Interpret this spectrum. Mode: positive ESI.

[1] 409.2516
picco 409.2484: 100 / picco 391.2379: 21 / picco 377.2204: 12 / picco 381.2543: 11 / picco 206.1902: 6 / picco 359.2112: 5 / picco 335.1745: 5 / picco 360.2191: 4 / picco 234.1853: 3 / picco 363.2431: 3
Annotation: Unassigned. Elutes at 3483 s.

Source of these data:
Organism or sample type: Streptomyces coelicolor
Acquired on: Diones UltiMate 3000
Preparation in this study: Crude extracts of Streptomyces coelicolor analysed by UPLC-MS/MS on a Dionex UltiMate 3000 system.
Study: Streptomyces data August 2019
Keywords: Streptomyces
Accession: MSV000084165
